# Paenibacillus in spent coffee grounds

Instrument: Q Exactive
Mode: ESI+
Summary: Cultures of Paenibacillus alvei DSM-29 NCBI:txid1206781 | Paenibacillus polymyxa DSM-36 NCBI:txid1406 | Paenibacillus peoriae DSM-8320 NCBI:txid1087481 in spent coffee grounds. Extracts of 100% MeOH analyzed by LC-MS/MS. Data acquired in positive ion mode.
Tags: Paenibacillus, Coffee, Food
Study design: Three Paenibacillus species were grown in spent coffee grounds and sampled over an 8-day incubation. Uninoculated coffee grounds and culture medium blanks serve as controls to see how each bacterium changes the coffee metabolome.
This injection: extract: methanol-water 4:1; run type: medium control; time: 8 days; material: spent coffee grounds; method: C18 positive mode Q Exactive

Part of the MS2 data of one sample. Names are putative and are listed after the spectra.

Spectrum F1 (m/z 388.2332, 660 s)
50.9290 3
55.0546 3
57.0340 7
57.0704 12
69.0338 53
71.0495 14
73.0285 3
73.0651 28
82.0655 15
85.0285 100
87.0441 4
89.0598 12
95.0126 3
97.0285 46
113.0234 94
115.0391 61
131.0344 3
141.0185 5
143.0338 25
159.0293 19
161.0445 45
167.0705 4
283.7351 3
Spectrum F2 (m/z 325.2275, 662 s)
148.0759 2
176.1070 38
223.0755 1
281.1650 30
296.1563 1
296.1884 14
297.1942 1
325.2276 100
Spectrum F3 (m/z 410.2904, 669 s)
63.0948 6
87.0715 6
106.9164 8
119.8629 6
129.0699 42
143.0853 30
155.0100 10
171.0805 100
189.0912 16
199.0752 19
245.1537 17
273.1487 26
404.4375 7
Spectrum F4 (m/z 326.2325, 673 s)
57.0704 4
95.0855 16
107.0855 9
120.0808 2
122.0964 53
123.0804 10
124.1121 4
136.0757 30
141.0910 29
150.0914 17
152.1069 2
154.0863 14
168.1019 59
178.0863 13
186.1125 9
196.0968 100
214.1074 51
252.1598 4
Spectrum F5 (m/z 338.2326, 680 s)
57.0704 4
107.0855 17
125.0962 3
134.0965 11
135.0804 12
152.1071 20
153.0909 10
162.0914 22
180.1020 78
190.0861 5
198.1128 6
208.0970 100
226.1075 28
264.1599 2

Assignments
F1 (388.2332): Formula only (level 4): ion C19H34NO7+; adduct uncertain.
Peak assignments: 57.0340 C3H5O+; 57.0704 C4H9+; 69.0338 C4H5O+; 71.0495 C4H7O+; 73.0651 C4H9O+; 85.0285 C4H5O2+; 89.0598 C4H9O2+; 97.0285 C5H5O2+; 113.0234 C5H5O3+; 115.0391 C5H7O3+; 141.0185 C6H5O4+; 143.0338 C6H7O4+; 159.0293 C6H7O5+; 161.0445 C6H9O5+; 167.0705 C9H11O3+
F2 (325.2275): Ion formula C21H29N2O+; adduct and structure open. Class: Benzene and substituted derivatives. (p = 1.00).
Peak assignments: 148.0759 C9H10NO+; 176.1070 C11H14NO+; 281.1650 C18H21N2O+ (C3H8 lost); 296.1884 C19H24N2O+•; 325.2276 C21H29N2O+ precursor
F3 (410.2904): Ion formula C23H40NO5+; adduct and structure open.
Peak assignments: 129.0699 C10H9+; 143.0853 C11H11+; 171.0805 C12H11O+; 189.0912 C12H13O2+; 199.0752 C13H11O2+
F4 (326.2325): Ion formula C18H32NO4+; adduct and structure open.
Peak assignments: 57.0704 C4H9+; 95.0855 C7H11+; 107.0855 C8H11+; 122.0964 C8H12N+; 123.0804 C8H11O+; 136.0757 C8H10NO+; 141.0910 C8H13O2+; 150.0914 C9H12NO+; 154.0863 C8H12NO2+; 168.1019 C9H14NO2+; 178.0863 C10H12NO2+; 186.1125 C9H16NO3+; 196.0968 C10H14NO3+; 214.1074 C10H16NO4+
F5 (338.2326): Ion formula C19H32NO4+; adduct and structure open.
Peak assignments: 107.0855 C8H11+; 134.0965 C9H12N+; 135.0804 C9H11O+; 152.1071 C9H14NO+; 153.0909 C9H13O2+; 162.0914 C10H12NO+; 180.1020 C10H14NO2+; 198.1128 C10H16NO3+; 208.0970 C11H14NO3+; 226.1075 C11H16NO4+
